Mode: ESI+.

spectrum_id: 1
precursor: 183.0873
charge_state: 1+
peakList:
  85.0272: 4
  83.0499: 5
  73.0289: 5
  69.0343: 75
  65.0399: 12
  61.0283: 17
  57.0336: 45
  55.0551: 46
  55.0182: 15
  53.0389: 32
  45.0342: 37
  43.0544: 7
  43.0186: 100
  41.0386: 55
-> Formula C6H14O6, ion [M+H]+. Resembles Mannitol (OCC(O)C(O)C(O)C(O)CO) but not peak for peak; possibly an isomer. Observed at 0.5 min.
Assigned peaks: 41.0386 C3H5+; 43.0186 C2H3O+; 43.0544 C3H7+; 45.0342 C2H5O+; 53.0389 C4H5+; 55.0182 C3H3O+; 55.0551 C4H7+; 57.0336 C3H5O+; 61.0283 C2H5O2+; 69.0343 C4H5O+; 73.0289 C3H5O2+; 83.0499 C5H7O+

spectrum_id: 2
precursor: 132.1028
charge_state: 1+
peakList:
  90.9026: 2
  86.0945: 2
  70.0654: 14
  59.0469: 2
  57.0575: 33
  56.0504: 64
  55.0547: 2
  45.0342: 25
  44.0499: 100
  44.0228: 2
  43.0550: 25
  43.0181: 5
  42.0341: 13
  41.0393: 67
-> C6H14NO2+; most likely C6H13NO2 as [M+H]+. No structure assigned. Likely class: Carboxylic acids and derivatives. Observed at 0.6 min.
Assigned peaks: 41.0393 C3H5+ (loss of C3H9NO2); 42.0341 C2H4N+ (loss of C4H10O2); 43.0181 C2H3O+ (loss of C4H11NO); 43.0550 C3H7+ (loss of C3H7NO2); 44.0499 C2H6N+ (loss of C4H8O2); 45.0342 C2H5O+ (loss of C4H9NO); 56.0504 C3H6N+ (loss of C3H8O2); 70.0654 C4H8N+ (loss of C2H6O2)
Possible structures for C6H13NO2 [M+H]+ (probability): Leucine, CC(C)CC(N)C(=O)O 0.40; Isoleucine, CCC(C)C(N)C(=O)O 0.20; not listed 0.40

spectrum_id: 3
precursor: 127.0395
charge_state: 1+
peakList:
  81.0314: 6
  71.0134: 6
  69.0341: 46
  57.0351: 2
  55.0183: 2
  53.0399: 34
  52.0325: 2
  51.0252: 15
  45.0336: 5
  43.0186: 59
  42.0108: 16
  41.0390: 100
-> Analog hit: 1,3-Cyclohexanedione | O=C1CCCC(=O)C1 | [M+H]+ | delta +13.9793 | +O -H2. 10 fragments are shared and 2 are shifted. Likely C6H6O3, observed as [M+H]+. The formula is firmer than the structure. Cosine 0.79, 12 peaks. Observed at 0.7 min.
Assigned peaks: 41.0390 C3H5+ (loss of C3H2O3); 43.0186 C2H3O+ (loss of C4H4O2); 45.0336 C2H5O+ (loss of C4H2O2); 55.0183 C3H3O+ (loss of C3H4O2); 69.0341 C4H5O+ (loss of C2H2O2); 71.0134 C3H3O2+ (loss of C3H4O)

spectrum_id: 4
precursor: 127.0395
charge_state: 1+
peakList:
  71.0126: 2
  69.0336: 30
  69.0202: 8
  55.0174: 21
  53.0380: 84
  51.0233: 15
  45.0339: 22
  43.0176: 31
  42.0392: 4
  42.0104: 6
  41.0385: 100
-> Ion formula C6H7O3+; adduct and structure open. Observed at 0.7 min.
Assigned peaks: 41.0385 C3H5+ (loss of C3H2O3); 43.0176 C2H3O+ (loss of C4H4O2); 45.0339 C2H5O+ (loss of C4H2O2); 51.0233 C4H3+ (loss of C2H4O3); 53.0380 C4H5+ (loss of C2H2O3); 55.0174 C3H3O+ (loss of C3H4O2); 69.0336 C4H5O+ (loss of C2H2O2)

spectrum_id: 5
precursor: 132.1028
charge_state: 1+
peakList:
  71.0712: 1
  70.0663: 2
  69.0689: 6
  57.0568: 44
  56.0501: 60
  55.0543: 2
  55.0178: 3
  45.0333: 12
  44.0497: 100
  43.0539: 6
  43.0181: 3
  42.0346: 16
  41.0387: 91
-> C6H14NO2+; most likely C6H13NO2 as [M+H]+. No structure assigned. Observed at 0.7 min.
Assigned peaks: 41.0387 C3H5+ (loss of C3H9NO2); 42.0346 C2H4N+ (loss of C4H10O2); 43.0539 C3H7+ (loss of C3H7NO2); 44.0497 C2H6N+ (loss of C4H8O2); 45.0333 C2H5O+ (loss of C4H9NO); 56.0501 C3H6N+ (loss of C3H8O2)
Possible structures for C6H13NO2 [M+H]+ (probability): Leucine, CC(C)CC(N)C(=O)O 0.40; Isoleucine, CCC(C)C(N)C(=O)O 0.20; not listed 0.40

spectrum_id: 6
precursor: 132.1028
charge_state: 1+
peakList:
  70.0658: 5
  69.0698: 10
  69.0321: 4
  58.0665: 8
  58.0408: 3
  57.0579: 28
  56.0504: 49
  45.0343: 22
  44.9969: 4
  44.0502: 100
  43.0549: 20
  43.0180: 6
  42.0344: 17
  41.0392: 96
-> C6H14NO2+; most likely C6H13NO2 as [M+H]+. No structure assigned. Observed at 0.7 min.
Assigned peaks: 41.0392 C3H5+ (loss of C3H9NO2); 42.0344 C2H4N+ (loss of C4H10O2); 43.0180 C2H3O+ (loss of C4H11NO); 43.0549 C3H7+ (loss of C3H7NO2); 44.0502 C2H6N+ (loss of C4H8O2); 45.0343 C2H5O+ (loss of C4H9NO); 56.0504 C3H6N+ (loss of C3H8O2); 69.0698 C5H9+ (loss of CH5NO2); 70.0658 C4H8N+ (loss of C2H6O2)
Possible structures for C6H13NO2 [M+H]+ (probability): Leucine, CC(C)CC(N)C(=O)O 0.40; Isoleucine, CCC(C)C(N)C(=O)O 0.20; not listed 0.40

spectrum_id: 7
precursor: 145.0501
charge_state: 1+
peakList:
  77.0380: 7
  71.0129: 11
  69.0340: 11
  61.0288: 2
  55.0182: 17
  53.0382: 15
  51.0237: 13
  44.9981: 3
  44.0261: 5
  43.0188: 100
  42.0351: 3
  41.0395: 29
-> Ion formula C6H9O4+; adduct and structure open. Observed at 0.8 min.
Assigned peaks: 41.0395 C3H5+; 43.0188 C2H3O+; 51.0237 C4H3+ (loss of C2H6O4); 53.0382 C4H5+ (loss of C2H4O4); 55.0182 C3H3O+ (loss of C3H6O3); 69.0340 C4H5O+ (loss of C2H4O3); 71.0129 C3H3O2+ (loss of C3H6O2)

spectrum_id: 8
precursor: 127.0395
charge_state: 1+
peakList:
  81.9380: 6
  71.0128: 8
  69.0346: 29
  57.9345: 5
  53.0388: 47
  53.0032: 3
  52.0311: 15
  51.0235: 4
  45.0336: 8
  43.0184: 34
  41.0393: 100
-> Ion formula C6H7O3+; adduct and structure open. Observed at 0.8 min.
Assigned peaks: 41.0393 C3H5+ (loss of C3H2O3); 43.0184 C2H3O+ (loss of C4H4O2); 45.0336 C2H5O+ (loss of C4H2O2); 53.0388 C4H5+ (loss of C2H2O3); 71.0128 C3H3O2+ (loss of C3H4O)

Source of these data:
Run type: pooled QC
Method: positive ESI, C18, iterative data-dependent MS/MS, collision energy 40 eV
Title: Apple Fruit Methanolic Extraction of Metabolites - Data Dependent LC-MSMS
